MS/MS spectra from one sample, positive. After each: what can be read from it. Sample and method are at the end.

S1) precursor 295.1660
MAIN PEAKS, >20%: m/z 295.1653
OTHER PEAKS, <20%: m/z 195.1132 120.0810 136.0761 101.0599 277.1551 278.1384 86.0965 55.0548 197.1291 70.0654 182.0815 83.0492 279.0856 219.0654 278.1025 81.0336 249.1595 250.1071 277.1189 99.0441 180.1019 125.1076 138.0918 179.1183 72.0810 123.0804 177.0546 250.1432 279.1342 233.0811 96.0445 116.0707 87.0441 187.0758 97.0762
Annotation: Best ion formula, uncertain: C15H23N2O4+. It comes off at 2.3 min.
Fragment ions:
295.1653 precursor
279.1342 C14H19N2O4+ loss of CH4
278.1384 C15H20NO4+ loss of NH3
277.1551 C15H21N2O3+ loss of H2O
250.1432 C14H20NO3+ loss of CH3NO
250.1071 C13H16NO4+ loss of C2H7N
249.1595 C14H21N2O2+ loss of CH2O2
197.1291 C10H17N2O2+ loss of C5H6O2
195.1132 C10H15N2O2+
187.0758 C12H11O2+
182.0815 C9H12NO3+
180.1019 C10H14NO2+
179.1183 C10H15N2O+
177.0546 C10H9O3+
138.0918 C8H12NO+
136.0761 C8H10NO+
125.1076 C7H13N2+
123.0804 C8H11O+
120.0810 C8H10N+
116.0707 C5H10NO2+
101.0599 C5H9O2+
99.0441 C5H7O2+
97.0762 C5H9N2+
96.0445 C5H6NO+
87.0441 C4H7O2+
86.0965 C5H12N+
83.0492 C5H7O+
81.0336 C5H5O+
72.0810 C4H10N+
70.0654 C4H8N+
55.0548 C4H7+

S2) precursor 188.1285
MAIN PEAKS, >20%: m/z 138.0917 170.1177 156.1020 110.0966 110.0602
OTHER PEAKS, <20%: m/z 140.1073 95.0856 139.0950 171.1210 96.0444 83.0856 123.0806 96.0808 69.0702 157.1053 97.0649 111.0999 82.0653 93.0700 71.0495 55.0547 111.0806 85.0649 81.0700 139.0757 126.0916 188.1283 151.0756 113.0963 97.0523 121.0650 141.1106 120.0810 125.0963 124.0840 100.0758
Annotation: Likely formula C9H17NO3 ([M+H]+, ion C9H18NO3+). It comes off at 2.3 min.
Fragment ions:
188.1283 precursor
170.1177 C9H16NO2+ loss of H2O
156.1020 C8H14NO2+ loss of CH4O
140.1073 C8H14NO+ loss of CH4O2
138.0917 C8H12NO+ loss of CH6O2
123.0806 C8H11O+ loss of CH7NO2
110.0966 C7H12N+ loss of C2H6O3
110.0602 C6H8NO+ loss of C3H10O2
97.0649 C6H9O+ loss of C3H9NO2
96.0808 C6H10N+ loss of C3H8O3
96.0444 C5H6NO+ loss of C4H12O2
95.0856 C7H11+ loss of C2H7NO3
83.0856 C6H11+
69.0702 C5H9+

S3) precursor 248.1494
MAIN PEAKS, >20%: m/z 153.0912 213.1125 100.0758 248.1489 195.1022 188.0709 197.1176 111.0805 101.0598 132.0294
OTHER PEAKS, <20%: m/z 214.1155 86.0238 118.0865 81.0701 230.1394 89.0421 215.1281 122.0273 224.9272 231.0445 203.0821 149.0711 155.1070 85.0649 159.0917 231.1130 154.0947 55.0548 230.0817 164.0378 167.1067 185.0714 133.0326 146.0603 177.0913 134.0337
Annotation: The ion is C11H22NO5+. It comes off at 2.0 min.
Fragment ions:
248.1489 precursor
230.1394 C11H20NO4+ loss of H2O
213.1125 C11H17O4+ loss of H2O + NH3
195.1022 C11H15O3+ loss of 2 H2O + NH3
177.0913 C11H13O2+ loss of H9NO3
167.1067 C10H15O2+ loss of CH7NO3
155.1070 C9H15O2+ loss of C2H7NO3
153.0912 C9H13O2+ loss of C2H9NO3
146.0603 C9H8NO+
132.0294 C4H6NO4+
118.0865 C5H12NO2+
111.0805 C7H11O+
101.0598 C5H9O2+
100.0758 C5H10NO+
86.0238 C3H4NO2+
85.0649 C5H9O+
81.0701 C6H9+
55.0548 C4H7+

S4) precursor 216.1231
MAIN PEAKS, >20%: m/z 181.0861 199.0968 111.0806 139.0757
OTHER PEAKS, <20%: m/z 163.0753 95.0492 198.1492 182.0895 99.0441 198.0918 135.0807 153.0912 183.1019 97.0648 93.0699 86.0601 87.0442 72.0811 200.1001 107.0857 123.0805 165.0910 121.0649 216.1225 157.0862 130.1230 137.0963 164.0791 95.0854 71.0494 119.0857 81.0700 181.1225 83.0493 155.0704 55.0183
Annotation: The ion is C10H18NO4+. It comes off at 2.3 min.
Fragment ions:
216.1225 precursor
199.0968 C10H15O4+ loss of NH3
181.0861 C10H13O3+ loss of H2O + NH3
163.0753 C10H11O2+ loss of 2 H2O + NH3
153.0912 C9H13O2+ loss of CH5NO2
139.0757 C8H11O2+ loss of C2H7NO2
135.0807 C9H11O+ loss of CH7NO3
111.0806 C7H11O+
99.0441 C5H7O2+
97.0648 C6H9O+
95.0492 C6H7O+
93.0699 C7H9+

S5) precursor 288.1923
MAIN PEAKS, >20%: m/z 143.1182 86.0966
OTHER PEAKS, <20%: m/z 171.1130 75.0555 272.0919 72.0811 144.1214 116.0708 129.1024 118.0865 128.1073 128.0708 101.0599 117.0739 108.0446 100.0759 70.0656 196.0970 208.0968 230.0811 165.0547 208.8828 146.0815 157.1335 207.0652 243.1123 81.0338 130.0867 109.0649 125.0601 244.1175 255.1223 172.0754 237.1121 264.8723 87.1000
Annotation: Likely formula C13H25N3O4 ([M+H]+, ion C13H26N3O4+). It comes off at 2.0 min.
Chance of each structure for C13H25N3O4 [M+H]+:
Gly-Ile-Val, CCC(C)C(NC(=O)CN)C(=O)NC(C(=O)O)C(C)C (0.23)
Gly-Leu-Val, CC(C)CC(NC(=O)CN)C(=O)NC(C(=O)O)C(C)C (0.07)
none of these (0.70)
Fragment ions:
171.1130 C8H15N2O2+
143.1182 C7H15N2O+
129.1024 C6H13N2O+
128.1073 C7H14NO+
118.0865 C5H12NO2+
116.0708 C5H10NO2+
86.0966 C5H12N+
75.0555 C2H7N2O+
72.0811 C4H10N+

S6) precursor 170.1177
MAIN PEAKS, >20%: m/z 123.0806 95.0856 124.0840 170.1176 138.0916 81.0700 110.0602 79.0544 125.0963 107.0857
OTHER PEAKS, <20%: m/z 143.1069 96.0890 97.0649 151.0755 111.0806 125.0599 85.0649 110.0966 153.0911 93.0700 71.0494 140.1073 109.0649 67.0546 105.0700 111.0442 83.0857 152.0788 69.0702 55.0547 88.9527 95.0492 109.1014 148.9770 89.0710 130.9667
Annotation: The ion is C9H16NO2+. It comes off at 2.3 min.
Fragment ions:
170.1176 precursor
153.0911 C9H13O2+ loss of NH3
143.1069 C8H15O2+ loss of HCN
140.1073 C8H14NO+ loss of CH2O
138.0916 C8H12NO+ loss of CH4O
125.0963 C8H13O+ loss of CH3NO
125.0599 C7H9O2+ loss of C2H7N
123.0806 C8H11O+ loss of CH5NO
111.0806 C7H11O+ loss of C2H5NO
111.0442 C6H7O2+ loss of C3H9N
110.0966 C7H12N+ loss of C2H4O2
110.0602 C6H8NO+ loss of C3H8O
109.1014 C8H13+ loss of CH3NO2
109.0649 C7H9O+ loss of C2H7NO
107.0857 C8H11+ loss of CH5NO2
105.0700 C8H9+ loss of CH7NO2
97.0649 C6H9O+ loss of C3H7NO
95.0856 C7H11+ loss of C2H5NO2
95.0492 C6H7O+ loss of C3H9NO
93.0700 C7H9+ loss of C2H7NO2
85.0649 C5H9O+ loss of C4H7NO
83.0857 C6H11+ loss of C3H5NO2
81.0700 C6H9+ loss of C3H7NO2
79.0544 C6H7+ loss of C3H9NO2
71.0494 C4H7O+ loss of C5H9NO
69.0702 C5H9+
67.0546 C5H7+
55.0547 C4H7+

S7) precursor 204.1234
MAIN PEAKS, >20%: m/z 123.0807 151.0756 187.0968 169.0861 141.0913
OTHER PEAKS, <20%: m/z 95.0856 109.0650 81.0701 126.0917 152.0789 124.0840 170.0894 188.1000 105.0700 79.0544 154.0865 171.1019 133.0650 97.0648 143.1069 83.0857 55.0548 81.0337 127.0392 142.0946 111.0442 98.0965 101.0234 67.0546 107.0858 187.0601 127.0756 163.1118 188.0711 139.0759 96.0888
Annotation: The ion is C9H18NO4+. It comes off at 2.3 min.
Fragment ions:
187.0968 C9H15O4+ loss of NH3
169.0861 C9H13O3+ loss of H2O + NH3
154.0865 C8H12NO2+ loss of CH6O2
151.0756 C9H11O2+ loss of 2 H2O + NH3
141.0913 C8H13O2+ loss of CH5NO2
123.0807 C8H11O+ loss of CH7NO3
109.0650 C7H9O+ loss of C2H9NO3
105.0700 C8H9+ loss of CH9NO4
95.0856 C7H11+
81.0701 C6H9+
79.0544 C6H7+

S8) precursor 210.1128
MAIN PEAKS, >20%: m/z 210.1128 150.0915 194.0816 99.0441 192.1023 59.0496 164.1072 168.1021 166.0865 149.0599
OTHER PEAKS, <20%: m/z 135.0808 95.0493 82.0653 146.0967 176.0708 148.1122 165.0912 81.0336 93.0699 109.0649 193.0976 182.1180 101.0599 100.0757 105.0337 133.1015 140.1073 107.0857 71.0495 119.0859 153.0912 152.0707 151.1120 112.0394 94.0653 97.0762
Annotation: The ion is C11H16NO3+. It comes off at 2.2 min.
Fragment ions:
210.1128 precursor
194.0816 C10H12NO3+ loss of CH4
192.1023 C11H14NO2+ loss of H2O
182.1180 C10H16NO2+ loss of CO
176.0708 C10H10NO2+ loss of CH6O
168.1021 C9H14NO2+ loss of C2H2O
166.0865 C9H12NO2+ loss of C2H4O
165.0912 C10H13O2+ loss of CH3NO
164.1072 C10H14NO+ loss of CH2O2
153.0912 C9H13O2+ loss of C2H3NO
152.0707 C8H10NO2+ loss of C3H6O
151.1120 C10H15O+ loss of CHNO2
150.0915 C9H12NO+ loss of C2H4O2
149.0599 C9H9O2+ loss of C2H7NO
148.1122 C10H14N+ loss of CH2O3
146.0967 C10H12N+ loss of CH2O2 + H2O
140.1073 C8H14NO+ loss of C3H2O2
135.0808 C9H11O+ loss of C2H5NO2
133.1015 C10H13+ loss of CH3NO3
119.0859 C9H11+ loss of C2H5NO3
112.0394 C5H6NO2+ loss of C6H10O
109.0649 C7H9O+
107.0857 C8H11+
105.0337 C7H5O+
101.0599 C5H9O2+
100.0757 C5H10NO+
99.0441 C5H7O2+
95.0493 C6H7O+
94.0653 C6H8N+
93.0699 C7H9+
82.0653 C5H8N+
81.0336 C5H5O+
71.0495 C4H7O+
59.0496 C3H7O+

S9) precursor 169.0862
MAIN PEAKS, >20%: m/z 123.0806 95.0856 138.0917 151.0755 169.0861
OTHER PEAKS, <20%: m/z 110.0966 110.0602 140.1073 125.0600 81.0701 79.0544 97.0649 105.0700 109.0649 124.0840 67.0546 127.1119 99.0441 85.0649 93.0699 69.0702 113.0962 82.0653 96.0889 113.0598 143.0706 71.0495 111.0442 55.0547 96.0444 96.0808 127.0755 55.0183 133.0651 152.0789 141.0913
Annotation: The ion is C9H13O3+. It comes off at 2.3 min.
Fragment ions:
169.0861 precursor
151.0755 C9H11O2+ loss of H2O
125.0600 C7H9O2+ loss of C2H4O
123.0806 C8H11O+ loss of CH2O2
113.0962 C7H13O+ loss of C2O2
109.0649 C7H9O+ loss of C2H4O2
105.0700 C8H9+ loss of CH2O2 + H2O
99.0441 C5H7O2+ loss of C4H6O
97.0649 C6H9O+ loss of C3H4O2
95.0856 C7H11+ loss of C2H2O3
93.0699 C7H9+ loss of C2H4O3
85.0649 C5H9O+ loss of C4H4O2
81.0701 C6H9+ loss of C3H4O3
79.0544 C6H7+ loss of C3H6O3
69.0702 C5H9+
67.0546 C5H7+

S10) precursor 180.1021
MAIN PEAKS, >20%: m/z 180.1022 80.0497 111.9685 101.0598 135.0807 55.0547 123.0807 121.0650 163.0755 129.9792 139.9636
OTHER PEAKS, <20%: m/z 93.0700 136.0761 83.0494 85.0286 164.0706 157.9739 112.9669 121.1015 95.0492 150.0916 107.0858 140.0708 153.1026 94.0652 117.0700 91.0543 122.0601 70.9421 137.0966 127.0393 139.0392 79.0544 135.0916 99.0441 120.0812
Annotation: The ion is C10H14NO2+. Possibly formed in the source. It comes off at 2.2 min.
Fragment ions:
180.1022 precursor
164.0706 C9H10NO2+ loss of CH4
163.0755 C10H11O2+ loss of NH3
150.0916 C9H12NO+ loss of CH2O
140.0708 C7H10NO2+ loss of C3H4
137.0966 C9H13O+ loss of HNCO
136.0761 C8H10NO+ loss of C2H4O
135.0807 C9H11O+ loss of CH3NO
123.0807 C8H11O+ loss of C2H3NO
122.0601 C7H8NO+ loss of C3H6O
121.1015 C9H13+ loss of CHNO2
121.0650 C8H9O+ loss of C2H5NO
120.0812 C8H10N+ loss of C2H4O2
117.0700 C9H9+ loss of CH5NO2
107.0858 C8H11+ loss of C2H3NO2
101.0598 C5H9O2+ loss of C5H5N
99.0441 C5H7O2+ loss of C5H7N
95.0492 C6H7O+ loss of C4H7NO
94.0652 C6H8N+ loss of C4H6O2
93.0700 C7H9+ loss of C3H5NO2
91.0543 C7H7+ loss of C3H7NO2
85.0286 C4H5O2+ loss of C6H9N
83.0494 C5H7O+ loss of C5H7NO
80.0497 C5H6N+
79.0544 C6H7+
55.0547 C4H7+

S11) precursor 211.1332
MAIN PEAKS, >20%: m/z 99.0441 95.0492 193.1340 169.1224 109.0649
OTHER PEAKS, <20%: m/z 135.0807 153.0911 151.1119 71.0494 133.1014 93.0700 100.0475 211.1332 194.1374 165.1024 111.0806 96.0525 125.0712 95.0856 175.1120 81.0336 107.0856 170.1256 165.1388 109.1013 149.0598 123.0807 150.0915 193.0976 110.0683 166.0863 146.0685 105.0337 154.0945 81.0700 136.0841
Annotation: The ion is C12H19O3+. It comes off at 2.1 min.
Fragment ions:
211.1332 precursor
169.1224 C10H17O2+ loss of C2H2O
153.0911 C9H13O2+ loss of C3H6O
151.1119 C10H15O+ loss of C2H4O2
135.0807 C9H11O+ loss of C3H8O2
133.1014 C10H13+ loss of C2H6O3
109.0649 C7H9O+
99.0441 C5H7O2+
95.0492 C6H7O+
93.0700 C7H9+
71.0494 C4H7O+

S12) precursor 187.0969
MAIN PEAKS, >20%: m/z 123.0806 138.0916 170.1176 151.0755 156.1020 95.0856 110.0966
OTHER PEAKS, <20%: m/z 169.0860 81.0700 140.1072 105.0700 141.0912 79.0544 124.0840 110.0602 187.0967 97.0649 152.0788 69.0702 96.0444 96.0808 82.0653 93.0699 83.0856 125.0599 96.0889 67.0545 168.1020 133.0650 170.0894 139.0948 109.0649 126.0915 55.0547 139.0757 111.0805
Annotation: Likely formula C9H14O4 ([M+H]+, ion C9H15O4+). It comes off at 2.3 min.
Fragment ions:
187.0967 precursor
169.0860 C9H13O3+ loss of H2O
151.0755 C9H11O2+ loss of 2 H2O
141.0912 C8H13O2+ loss of CH2O2
123.0806 C8H11O+ loss of CH2O2 + H2O
105.0700 C8H9+ loss of CH6O4
97.0649 C6H9O+ loss of C3H6O3
95.0856 C7H11+ loss of C2H4O4
81.0700 C6H9+
79.0544 C6H7+

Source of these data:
Species: Homo sapiens
Instrument: Q Exactive
Study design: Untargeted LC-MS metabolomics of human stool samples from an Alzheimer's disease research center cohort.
This injection: material: stool
Dataset: U19 Stanford ADRC Samples
